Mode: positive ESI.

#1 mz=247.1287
* 55.055 -> 26
* 70.065 -> 575
* 72.081 -> 999 (C4H10N+)
* 84.044 -> 407 (C4H6NO+)
* 84.081 -> 155
* 86.096 -> 177 (C5H12N+)
* 118.086 -> 606 (C5H12NO2+)
* 129.102 -> 111
* 130.050 -> 169 (C5H8NO3+)
* 130.086 -> 62
* 131.057 -> 23
* 136.075 -> 51
* 147.113 -> 83
* 156.102 -> 55 (C8H14NO2+ (loss of C2H5NO3))
* 184.096 -> 240 (C9H14NO3+ (loss of CH5NO2))
* 200.128 -> 137
* 228.123 -> 77
* 230.102 -> 155 (C10H16NO5+ (loss of NH3))
* 247.131 -> 126 (C10H19N2O5+ precursor)
-> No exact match. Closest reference: gamma-Glutamylleucine, CC(C)CC(N=C(O)CCC(N)C(=O)O)C(=O)O ([M+H]+ 261.1445), shifted by -14.0157 (-CH2). 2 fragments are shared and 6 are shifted. So [M+H]+ of C10H18N2O5. Treat the relationship as a lead only. Retention 0.4 min.

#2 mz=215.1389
* 70.065 -> 999 (C4H8N+)
* 72.081 -> 245 (C4H10N+)
* 74.060 -> 46 (C3H8NO+)
* 84.045 -> 26
* 84.081 -> 99 (C5H10N+)
* 84.960 -> 85
* 86.096 -> 150 (C5H12N+)
* 116.070 -> 88 (C5H10NO2+ (loss of C5H9NO))
* 128.107 -> 88 (C7H14NO+ (loss of C3H5NO2))
* 129.102 -> 70 (C6H13N2O+ (loss of C4H6O2))
* 152.071 -> 20
* 169.134 -> 22
* 199.180 -> 62
* 206.070 -> 27
* 215.139 -> 297 (C10H19N2O3+ precursor)
-> Likely formula C10H18N2O3 ([M+H]+, ion C10H19N2O3+). Class: Carboxylic acids and derivatives. Retention 0.4 min.

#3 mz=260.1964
* 72.081 -> 50 (C4H10N+)
* 84.044 -> 79 (C4H6NO+)
* 84.081 -> 999 (C5H10N+)
* 86.096 -> 846 (C5H12N+)
* 101.107 -> 26
* 129.102 -> 415 (C6H13N2O+)
* 130.049 -> 118 (C5H8NO3+)
* 130.086 -> 240 (C6H12NO2+)
* 146.092 -> 49 (C5H12N3O2+)
* 147.076 -> 159 (C5H11N2O3+)
* 147.113 -> 324 (C6H15N2O2+)
* 148.060 -> 114
* 167.081 -> 22
* 200.103 -> 21
* 214.144 -> 20
* 242.186 -> 20
* 243.169 -> 95 (C12H23N2O3+ (loss of NH3))
* 260.196 -> 266 (C12H26N3O3+ precursor)
-> H-Lys-Leu-OH, CC(C)CC(NC(=O)C(N)CCCCN)C(=O)O or a close isomer (C12H25N3O3, [M+H]+). Class: Carboxylic acids and derivatives. Retention 0.4 min.
Structure candidates for C12H25N3O3 [M+H]+, most likely first: 44% H-Lys-Leu-OH, CC(C)CC(NC(=O)C(N)CCCCN)C(=O)O; 4% Lysyl-Isoleucine, CCC(C)C(NC(=O)C(N)CCCCN)C(=O)O; 52% not listed

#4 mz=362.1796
* 70.065 -> 116 (C4H8N+)
* 72.081 -> 265 (C4H10N+)
* 74.060 -> 88 (C3H8NO+)
* 83.936 -> 62
* 84.044 -> 112 (C4H6NO+)
* 84.081 -> 336 (C5H10N+)
* 86.096 -> 424 (C5H12N+)
* 86.901 -> 57
* 112.037 -> 327 (C3H7NNaO2+)
* 129.102 -> 697 (C6H13N2O+)
* 130.086 -> 75 (C6H12NO2+)
* 130.105 -> 71
* 136.061 -> 73 (C5H6N5+)
* 147.113 -> 131 (C6H15N2O2+)
* 160.048 -> 93 (C6H7N3NaO+)
* 166.817 -> 62
* 178.058 -> 328 (C6H9N3NaO2+)
* 183.112 -> 90 (C9H15N2O2+)
* 187.144 -> 96 (C9H19N2O2+)
* 188.043 -> 254 (C7H7N3NaO2+)
* 198.084 -> 75 (C6H13N3NaO3+)
* 201.125 -> 123 (C12H18NaO+)
* 215.140 -> 92
* 231.084 -> 719 (C9H12N4NaO2+)
* 232.085 -> 75
* 249.095 -> 984 (C9H14N4NaO3+)
* 262.107 -> 85
* 301.130 -> 109
* 362.178 -> 999 (C15H25N5NaO4+ precursor)
-> Likely formula C15H25N5O4 ([M+Na]+, ion C15H25N5NaO4+). Class: Polypeptides. Retention 0.4 min.
Structure candidates for C15H25N5O4 [M+Na]+, most likely first: 6% CCC(C)C(NC(=O)C(Cc1cnc[nH]1)NC(=O)C(C)N)C(=O)O; 4% CC(C)CC(NC(=O)C(Cc1cnc[nH]1)NC(=O)C(C)N)C(=O)O; 90% not listed

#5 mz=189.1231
* 55.055 -> 84 (C4H7+)
* 58.066 -> 73 (C3H8N+)
* 60.045 -> 159 (C2H6NO+)
* 60.081 -> 41 (C3H10N+)
* 70.065 -> 86 (C4H8N+)
* 72.081 -> 999 (C4H10N+)
* 73.084 -> 33
* 74.060 -> 49 (C3H8NO+)
* 82.065 -> 51 (C5H8N+)
* 84.044 -> 54 (C4H6NO+)
* 84.081 -> 603 (C5H10N+)
* 86.060 -> 75 (C4H8NO+)
* 86.096 -> 819 (C5H12N+)
* 98.060 -> 81 (C5H8NO+ (loss of C3H9NO2))
* 100.076 -> 510 (C5H10NO+ (loss of C3H7NO2))
* 101.060 -> 67 (C5H9O2+ (loss of C3H8N2O))
* 101.079 -> 51
* 102.055 -> 56 (C4H8NO2+ (loss of C4H9NO))
* 112.076 -> 72 (C6H10NO+ (loss of C2H7NO2))
* 113.071 -> 63 (C5H9N2O+ (loss of C3H8O2))
* 114.091 -> 150 (C6H12NO+ (loss of C2H5NO2))
* 116.071 -> 240 (C5H10NO2+ (loss of C3H7NO))
* 117.102 -> 56 (C5H13N2O+ (loss of C3H4O2))
* 126.055 -> 74 (C6H8NO2+ (loss of C2H9NO))
* 126.092 -> 222 (C7H12NO+ (loss of CH5NO2))
* 128.070 -> 194 (C6H10NO2+ (loss of C2H7NO))
* 129.102 -> 175 (C6H13N2O+ (loss of C2H4O2))
* 130.050 -> 55 (C5H8NO3+ (loss of C3H9N))
* 130.086 -> 380 (C6H12NO2+ (loss of C2H5NO))
* 142.122 -> 249
* 144.102 -> 64 (C7H14NO2+ (loss of CH3NO))
* 144.138 -> 56
* 146.081 -> 53 (C6H12NO3+ (loss of C2H5N))
* 154.086 -> 48 (C8H12NO2+ (loss of H2O + NH3))
* 171.149 -> 420
* 172.097 -> 59 (C8H14NO3+ (loss of NH3))
-> Ion formula C8H17N2O3+; adduct and structure open. Possibly formed in the source. Retention 0.4 min.

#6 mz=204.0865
* 60.045 -> 51 (C2H6NO+)
* 60.081 -> 157 (C3H10N+)
* 70.065 -> 219 (C4H8N+)
* 72.081 -> 116 (C4H10N+)
* 84.044 -> 440 (C4H6NO+)
* 84.081 -> 420 (C5H10N+)
* 85.011 -> 187
* 85.028 -> 999 (C4H5O2+)
* 86.096 -> 532 (C5H12N+)
* 87.044 -> 53 (C4H7O2+)
* 96.044 -> 43 (C5H6NO+)
* 98.060 -> 44 (C5H8NO+)
* 100.076 -> 35
* 101.060 -> 43 (C5H9O2+)
* 102.037 -> 476
* 102.055 -> 305 (C4H8NO2+)
* 112.112 -> 201
* 116.016 -> 43
* 116.070 -> 92 (C5H10NO2+ (loss of C3H4O3))
* 126.055 -> 532 (C6H8NO2+ (loss of C2H6O3))
* 129.102 -> 173
* 129.139 -> 255
* 130.050 -> 40 (C5H8NO3+ (loss of C3H6O2))
* 130.086 -> 147 (C6H12NO2+ (loss of C2H2O3))
* 138.055 -> 232 (C7H8NO2+ (loss of CH6O3))
* 140.070 -> 34
* 144.065 -> 167 (C6H10NO3+ (loss of C2H4O2))
* 144.102 -> 123
* 145.049 -> 175 (C6H9O4+ (loss of C2H5NO))
* 147.113 -> 44
* 158.117 -> 126
* 168.065 -> 32
* 186.077 -> 32
* 186.111 -> 64
* 188.038 -> 88
* 204.086 -> 34 (C8H14NO5+ precursor)
-> Ion formula C8H14NO5+; adduct and structure open. Retention 0.4 min.

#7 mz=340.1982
* 70.065 -> 37
* 83.060 -> 31
* 84.081 -> 139 (C5H10N+)
* 86.096 -> 89 (C5H12N+)
* 110.071 -> 970 (C5H8N3+)
* 129.102 -> 32
* 136.087 -> 295 (C7H10N3+)
* 138.067 -> 25
* 148.087 -> 26
* 151.048 -> 28
* 156.076 -> 86 (C6H10N3O2+)
* 159.919 -> 21
* 164.081 -> 34
* 166.061 -> 325 (C7H8N3O2+)
* 181.108 -> 355 (C8H13N4O+)
* 181.912 -> 22
* 192.076 -> 481 (C9H10N3O2+)
* 209.103 -> 999 (C9H13N4O2+)
* 210.106 -> 36
* 223.155 -> 47 (C11H19N4O+)
* 227.114 -> 103 (C9H15N4O3+)
* 251.150 -> 100 (C12H19N4O2+ (loss of C3H7NO2))
* 269.160 -> 247 (C12H21N4O3+ (loss of C3H5NO))
* 305.159 -> 32
* 340.197 -> 191 (C15H26N5O4+ precursor)
-> Likely formula C15H25N5O4 ([M+H]+, ion C15H26N5O4+). Class: Polypeptides. Retention 0.4 min.
Structure candidates for C15H25N5O4 [M+H]+, most likely first: 14% CCC(C)C(NC(=O)C(Cc1cnc[nH]1)NC(=O)C(C)N)C(=O)O; 13% CC(C)CC(NC(=O)C(Cc1cnc[nH]1)NC(=O)C(C)N)C(=O)O; 73% not listed

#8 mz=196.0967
* 55.055 -> 267 (C4H7+)
* 70.065 -> 64 (C4H8N+)
* 83.049 -> 142 (C5H7O+)
* 84.044 -> 31
* 84.080 -> 21
* 86.096 -> 36
* 96.044 -> 999 (C5H6NO+)
* 97.047 -> 25
* 101.060 -> 656 (C5H9O2+ (loss of C5H5NO))
* 102.063 -> 28
* 110.071 -> 26
* 113.964 -> 20
* 123.091 -> 23
* 137.107 -> 58
* 151.123 -> 29
* 196.096 -> 740 (C10H14NO3+ precursor)
-> Ion formula C10H14NO3+; adduct and structure open. Retention 0.4 min.
Structure candidates for C10H13NO3 [M+H]+, most likely first: 14% 5-(4-oxo-1-pyridinyl)pentanoic acid, O=C(O)CCCCn1ccc(=O)cc1; 3% O=C([O-])CCCC[n+]1cccc(O)c1 (in silico); 83% not listed

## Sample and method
Organism: Rattus
Instrument: Q Exactive
Study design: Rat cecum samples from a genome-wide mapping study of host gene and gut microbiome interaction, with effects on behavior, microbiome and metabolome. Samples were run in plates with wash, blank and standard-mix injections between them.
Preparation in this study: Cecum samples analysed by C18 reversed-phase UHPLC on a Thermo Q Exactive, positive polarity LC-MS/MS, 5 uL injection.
Material: cecum
Method: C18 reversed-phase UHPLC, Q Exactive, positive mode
Dataset: SEED - Rat Cecum
Repository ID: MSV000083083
